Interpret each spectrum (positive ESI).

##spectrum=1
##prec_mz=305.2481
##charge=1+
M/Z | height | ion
79.0545 | 100 | C6H7+
80.0636 | 17 | 
81.0706 | 36 | C6H9+
86.0611 | 15 | 
91.0535 | 38 | C7H7+
105.0452 | 18 | 
105.0711 | 56 | C8H9+
107.0849 | 21 | C8H11+
118.0718 | 15 | 
119.0828 | 25 | 
121.1035 | 44 | 
129.0741 | 16 | 
131.0823 | 20 | 
149.1392 | 16 | 
151.1479 | 14 | C11H19+
161.1328 | 29 | C12H17+
203.1436 | 27 | C14H19O+
305.2500 | 18 | precursor
-> Composition C20H33O2+; not identified further. It comes off at 3.9 min.
Ranked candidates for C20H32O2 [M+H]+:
- Drostanolone, CC1CC2(C)C(CCC3C4CCC(O)C4(C)CCC32)CC1=O (0.06)
- COC1CC(=O)C2(C)CCC3C(CCC4CCCCC43C)C12 (0.03)
- mestanolone, CC12CCC(=O)CC1CCC1C2CCC2(C)C1CCC2(C)O (0.03)
- other (0.88)

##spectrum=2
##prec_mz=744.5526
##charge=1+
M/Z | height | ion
79.0540 | 3 | 
81.0698 | 6 | C6H9+
83.0843 | 2 | 
86.0961 | 25 | C5H12N+
87.0997 | 2 | 
91.0542 | 2 | 
93.0695 | 2 | 
95.0845 | 5 | C7H11+
104.1059 | 1 | 
105.0693 | 1 | 
124.9992 | 15 | 
184.0736 | 100 | 
185.0775 | 6 | 
306.2788 | 2 | 
601.5214 | 2 | 
603.5314 | 10 | C39H71O4+
604.5387 | 5 | C35H75NO4P+
744.5544 | 2 | precursor
-> Composition C41H79NO8P+; not identified further. Likely class: Glycerophospholipids. It comes off at 4.0 min.

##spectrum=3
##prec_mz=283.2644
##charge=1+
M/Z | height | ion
79.0529 | 64 | C6H7+
81.0704 | 51 | C6H9+
83.0854 | 100 | C6H11+
85.0631 | 17 | 
88.0745 | 52 | 
91.0578 | 26 | 
93.0696 | 28 | C7H9+
95.0849 | 36 | C7H11+
97.0642 | 40 | C6H9O+
97.1012 | 20 | C7H13+
102.0905 | 35 | 
109.1022 | 15 | C8H13+
121.1020 | 29 | C9H13+
135.1172 | 33 | C10H15+
149.1308 | 18 | 
177.1639 | 21 | 
248.2532 | 20 | 
265.2549 | 32 | 
-> Composition C18H35O2+; not identified further. It comes off at 4.1 min.

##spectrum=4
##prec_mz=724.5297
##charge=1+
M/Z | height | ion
79.0548 | 6 | C6H7+
81.0697 | 7 | C6H9+
86.0964 | 23 | C5H12N+
91.0550 | 7 | C7H7+
93.0694 | 5 | C7H9+
95.0850 | 4 | C7H11+
98.9855 | 3 | 
104.1066 | 5 | C5H14NO+
105.0695 | 3 | 
107.0857 | 4 | 
119.0868 | 2 | 
121.1010 | 2 | 
124.9999 | 27 | 
131.0847 | 3 | 
184.0742 | 100 | 
185.0797 | 10 | 
266.2883 | 2 | 
361.2789 | 4 | 
-> Composition C41H75NO7P+; not identified further. Likely class: Glycerophospholipids. It comes off at 4.2 min.

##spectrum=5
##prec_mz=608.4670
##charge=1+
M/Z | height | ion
81.0693 | 3 | 
85.0289 | 2 | 
86.0965 | 42 | C5H12N+
87.0997 | 2 | 
95.0846 | 1 | 
98.9849 | 5 | H4O4P+
104.1072 | 28 | C5H14NO+
105.1099 | 3 | 
107.0879 | 1 | 
125.0006 | 40 | 
143.0127 | 2 | 
166.0604 | 1 | 
184.0749 | 100 | 
185.0800 | 6 | 
311.2988 | 3 | 
425.3269 | 1 | 
590.4538 | 2 | 
608.4661 | 10 | precursor
-> Fragments are those of a lysophosphatidylcholine. Mass fits LPC 24:0, C32H66NO7P, as [M+H]+. It comes off at 4.4 min.

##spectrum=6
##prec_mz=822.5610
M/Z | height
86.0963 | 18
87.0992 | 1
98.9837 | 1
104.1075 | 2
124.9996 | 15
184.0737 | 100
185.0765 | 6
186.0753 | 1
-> No annotation. It comes off at 4.4 min.

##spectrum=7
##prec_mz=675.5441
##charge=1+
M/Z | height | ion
86.0962 | 26 | C5H12N+
87.0992 | 2 | 
98.9835 | 2 | 
104.1070 | 2 | 
124.9999 | 28 | 
143.0101 | 2 | 
184.0739 | 100 | 
185.0787 | 6 | 
675.5391 | 2 | precursor
-> sphingomyelin; SM 32:1;O2; C37H75N2O6P; [M+H]+. Only the total of carbons and double bonds is known. It comes off at 4.5 min.

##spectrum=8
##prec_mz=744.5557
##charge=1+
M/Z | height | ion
79.0534 | 5 | C6H7+
81.0698 | 9 | C6H9+
83.0872 | 2 | 
85.1016 | 3 | 
86.0964 | 22 | C5H12N+
91.0540 | 2 | 
93.0691 | 4 | C7H9+
95.0853 | 10 | C7H11+
104.1070 | 2 | 
109.1006 | 3 | 
123.1182 | 2 | 
125.0000 | 20 | 
184.0740 | 100 | 
185.0766 | 4 | 
306.2776 | 2 | 
601.5189 | 2 | 
603.5366 | 12 | C39H71O4+
604.5392 | 5 | 
-> Composition C41H79NO8P+; not identified further. Likely class: Glycerophospholipids. It comes off at 4.5 min.

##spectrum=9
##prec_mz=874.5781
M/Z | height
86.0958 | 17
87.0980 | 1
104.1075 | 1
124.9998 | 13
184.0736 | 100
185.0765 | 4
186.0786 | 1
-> Not annotated. It comes off at 4.6 min.

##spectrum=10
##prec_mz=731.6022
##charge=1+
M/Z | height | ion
86.0961 | 25 | C5H12N+
87.1001 | 2 | 
98.9838 | 2 | 
104.1068 | 2 | 
124.9998 | 20 | 
143.0096 | 1 | 
184.0738 | 100 | 
185.0769 | 7 | 
-> sphingomyelin; SM 36:1;O2; C41H83N2O6P; [M+H]+. Only the total of carbons and double bonds is known. It comes off at 4.8 min.

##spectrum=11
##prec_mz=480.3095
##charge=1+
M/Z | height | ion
79.0545 | 17 | C6H7+
81.0709 | 43 | C6H9+
83.0854 | 9 | C6H11+
93.0678 | 17 | 
95.0868 | 58 | C7H11+
97.0988 | 10 | 
109.1022 | 19 | C8H13+
121.0973 | 40 | 
136.1227 | 12 | 
190.9365 | 13 | 
196.0799 | 10 | 
262.2553 | 10 | 
337.2793 | 33 | 
338.2820 | 27 | C17H41NO3P+
339.2914 | 100 | C21H39O3+
340.2905 | 15 | 
343.3015 | 11 | 
477.3922 | 11 | 
-> lysophosphatidylethanolamine; LPE 18:1; C23H46NO7P; [M+H]+. The chain is known only by its carbons and double bonds. It comes off at 4.8 min.

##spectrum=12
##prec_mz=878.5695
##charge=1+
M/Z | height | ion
86.0963 | 21 | C5H12N+
87.0996 | 1 | 
104.1069 | 1 | 
125.0001 | 15 | 
184.0743 | 100 | 
185.0774 | 6 | 
878.5710 | 3 | precursor
-> phosphatidylcholine; PC 44:12; C52H80NO8P; [M+H]+. It comes off at 5.0 min.

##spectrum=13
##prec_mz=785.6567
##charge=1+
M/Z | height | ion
86.0962 | 21 | C5H12N+
104.1072 | 1 | 
125.0001 | 17 | 
184.0742 | 100 | 
185.0775 | 6 | 
-> Fragments are those of a sphingomyelin. Mass fits SM 40:2;O2, C45H89N2O6P, as [M+H]+. It comes off at 5.0 min.

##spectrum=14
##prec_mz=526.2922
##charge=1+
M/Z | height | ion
79.0543 | 61 | C6H7+
81.0703 | 39 | C6H9+
86.0957 | 15 | C5H12N+
91.0535 | 100 | C7H7+
93.0720 | 43 | 
105.0439 | 32 | 
105.0701 | 32 | C8H9+
109.1015 | 14 | C8H13+
117.0719 | 21 | 
119.0865 | 42 | C9H11+
120.0891 | 13 | 
124.9977 | 24 | 
131.0849 | 29 | C10H11+
145.1017 | 23 | C11H13+
155.0872 | 16 | 
184.0734 | 16 | 
385.2748 | 83 | C25H37O3+
386.2705 | 16 | C24H36NO3+
-> Composition C27H45NO7P+; not identified further. Likely class: Glycerophospholipids. It comes off at 5.1 min.

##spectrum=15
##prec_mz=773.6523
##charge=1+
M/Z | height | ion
79.0544 | 5 | C6H7+
81.0699 | 3 | 
86.0966 | 23 | C5H12N+
91.0545 | 5 | C7H7+
93.0695 | 4 | 
95.0852 | 3 | 
98.9849 | 2 | 
104.1065 | 2 | 
105.0693 | 2 | 
107.0851 | 2 | 
119.0854 | 2 | 
125.0002 | 21 | 
133.1010 | 2 | 
184.0738 | 100 | 
185.0777 | 5 | 
385.2741 | 4 | 
628.5383 | 4 | 
629.5463 | 4 | 
-> Lipid: SM 39:1;O2 (C44H89N2O6P, [M+H]+). Sum composition; the individual chains are not resolved. It comes off at 5.1 min.

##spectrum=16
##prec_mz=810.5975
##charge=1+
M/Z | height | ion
86.0965 | 20 | C5H12N+
87.0998 | 1 | 
104.1076 | 2 | 
125.0006 | 17 | 
143.0112 | 1 | 
184.0745 | 100 | 
185.0779 | 8 | 
186.0795 | 2 | 
-> [M+H]+ of PC 38:4, C46H84NO8P (rule-based lipid annotation). It comes off at 5.2 min.

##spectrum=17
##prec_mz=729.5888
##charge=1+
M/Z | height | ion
86.0960 | 21 | C5H12N+
87.0994 | 2 | 
104.1064 | 2 | 
124.9996 | 22 | 
143.0090 | 1 | 
184.0733 | 100 | 
185.0755 | 4 | 
339.2880 | 1 | 
-> sphingomyelin; SM 36:2;O2; C41H81N2O6P; [M+H]+. It comes off at 5.2 min.

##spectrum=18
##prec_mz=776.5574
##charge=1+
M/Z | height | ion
79.0537 | 1 | 
86.0962 | 25 | C5H12N+
98.9839 | 1 | 
104.1068 | 2 | 
125.0002 | 19 | 
184.0740 | 100 | 
185.0774 | 3 | 
385.2740 | 1 | 
-> Composition C45H79NO7P+; not identified further. Likely class: Glycerophospholipids. It comes off at 5.3 min.

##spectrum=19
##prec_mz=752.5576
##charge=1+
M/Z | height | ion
79.0535 | 5 | C6H7+
81.0700 | 3 | 
86.0959 | 26 | C5H12N+
91.0533 | 3 | 
93.0680 | 1 | 
95.0837 | 2 | 
97.0628 | 1 | 
98.9823 | 1 | 
105.0684 | 1 | 
107.0815 | 1 | 
124.9996 | 24 | 
131.0859 | 2 | 
133.0997 | 1 | 
143.0094 | 2 | 
184.0732 | 100 | 
185.0791 | 7 | 
294.3190 | 1 | 
361.2697 | 2 | 
-> Composition C43H79NO7P+; not identified further. It comes off at 5.3 min.

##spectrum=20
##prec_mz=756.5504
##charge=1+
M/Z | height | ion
81.0692 | 2 | 
86.0959 | 25 | C5H12N+
87.0985 | 2 | 
93.0713 | 1 | 
95.0861 | 1 | 
104.1056 | 2 | 
124.9992 | 19 | 
143.0099 | 2 | 
184.0732 | 100 | 
185.0772 | 5 | 
756.5415 | 2 | 
-> phosphatidylcholine; PC 34:3; C42H78NO8P; [M+H]+. Only the total of carbons and double bonds is known. It comes off at 5.4 min.

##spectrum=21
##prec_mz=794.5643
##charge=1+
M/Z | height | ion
79.0536 | 9 | C6H7+
81.0666 | 4 | 
83.0494 | 3 | 
83.0849 | 5 | C6H11+
85.1003 | 4 | 
86.0968 | 28 | C5H12N+
91.0536 | 10 | C7H7+
95.0854 | 9 | C7H11+
105.0704 | 4 | 
117.0703 | 3 | 
119.0837 | 3 | 
124.9991 | 22 | 
131.0825 | 5 | 
184.0736 | 100 | 
185.0746 | 10 | 
651.5334 | 7 | 
653.5488 | 13 | C43H73O4+
654.5470 | 4 | 
-> Composition C45H81NO8P+; not identified further. It comes off at 5.4 min.

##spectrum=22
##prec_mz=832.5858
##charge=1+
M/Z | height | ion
86.0962 | 21 | C5H12N+
87.0995 | 1 | 
98.9835 | 1 | 
104.1067 | 2 | 
124.9996 | 15 | 
143.0121 | 1 | 
184.0735 | 100 | 
185.0767 | 6 | 
186.0784 | 1 | 
830.5674 | 1 | 
832.5834 | 3 | precursor
-> Level 3: PC 40:7 | C48H82NO8P | [M+H]+. Sum composition; the individual chains are not resolved. It comes off at 5.4 min.

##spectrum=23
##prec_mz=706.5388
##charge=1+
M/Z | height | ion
86.0960 | 33 | C5H12N+
87.0992 | 2 | 
104.1066 | 4 | C5H14NO+
125.0004 | 22 | 
143.0081 | 1 | 
184.0736 | 100 | 
185.0762 | 5 | 
703.5687 | 1 | 
706.5383 | 2 | precursor
-> Level 3: PC 30:0 | C38H76NO8P | [M+H]+. It comes off at 5.4 min.

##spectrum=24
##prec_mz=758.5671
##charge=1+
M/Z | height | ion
86.0963 | 26 | C5H12N+
87.0994 | 1 | 
104.1072 | 2 | 
124.9998 | 16 | 
143.0086 | 1 | 
184.0742 | 100 | 
185.0772 | 6 | 
186.0802 | 2 | 
758.5673 | 2 | precursor
-> phosphatidylcholine; PC 34:2; C42H80NO8P; [M+H]+. Sum composition; the individual chains are not resolved. It comes off at 5.5 min.

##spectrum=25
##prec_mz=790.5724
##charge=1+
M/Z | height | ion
86.0962 | 30 | C5H12N+
87.0998 | 2 | 
98.9835 | 1 | 
104.1072 | 2 | 
125.0000 | 24 | 
143.0116 | 1 | 
184.0739 | 100 | 
185.0772 | 6 | 
186.0776 | 1 | 
790.5737 | 3 | precursor
-> Level 3: PC O-38:7 | C46H80NO7P | [M+H]+. It comes off at 5.5 min.

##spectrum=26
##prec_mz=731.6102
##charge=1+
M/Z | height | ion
86.0962 | 24 | C5H12N+
98.9848 | 1 | 
104.1067 | 2 | 
124.9994 | 23 | 
143.0109 | 1 | 
184.0734 | 100 | 
185.0771 | 5 | 
-> sphingomyelin; SM 36:1;O2; C41H83N2O6P; [M+H]+. It comes off at 5.7 min.

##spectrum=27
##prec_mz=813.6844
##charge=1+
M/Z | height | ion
86.0960 | 24 | C5H12N+
87.0991 | 3 | 
98.9841 | 2 | 
104.1060 | 1 | 
124.9995 | 21 | 
126.0027 | 1 | 
143.0105 | 1 | 
184.0735 | 100 | 
185.0765 | 12 | 
186.0792 | 3 | 
809.5881 | 1 | 
-> Fragments are those of a sphingomyelin. Mass fits SM 42:2;O2, C47H93N2O6P, as [M+H]+. It comes off at 5.8 min.

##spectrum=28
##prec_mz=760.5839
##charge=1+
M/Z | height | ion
79.0544 | 1 | 
85.1009 | 1 | 
86.0962 | 20 | C5H12N+
91.0542 | 1 | 
93.0696 | 1 | 
95.0847 | 1 | 
104.1055 | 2 | 
124.9996 | 16 | 
143.0092 | 1 | 
184.0740 | 100 | 
185.0764 | 5 | 
186.0781 | 1 | 
623.5023 | 5 | 
624.5043 | 2 | 
758.5648 | 1 | 
760.5813 | 2 | precursor
-> [M+H]+ of PC 34:1, C42H82NO8P (rule-based lipid annotation). Only the total of carbons and double bonds is known. It comes off at 5.9 min.

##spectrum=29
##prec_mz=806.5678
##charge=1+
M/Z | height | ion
86.0961 | 20 | C5H12N+
104.1068 | 2 | 
124.9998 | 16 | 
184.0737 | 100 | 
185.0768 | 5 | 
-> [M+H]+ of PC 38:6, C46H80NO8P (rule-based lipid annotation). It comes off at 6.0 min.

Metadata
Sample origin: Mus musculus
MS platform: maXis
Preparation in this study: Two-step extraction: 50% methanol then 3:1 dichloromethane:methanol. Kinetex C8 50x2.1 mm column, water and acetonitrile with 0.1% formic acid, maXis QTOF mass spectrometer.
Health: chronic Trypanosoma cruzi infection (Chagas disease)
Material: heart tissue
Title: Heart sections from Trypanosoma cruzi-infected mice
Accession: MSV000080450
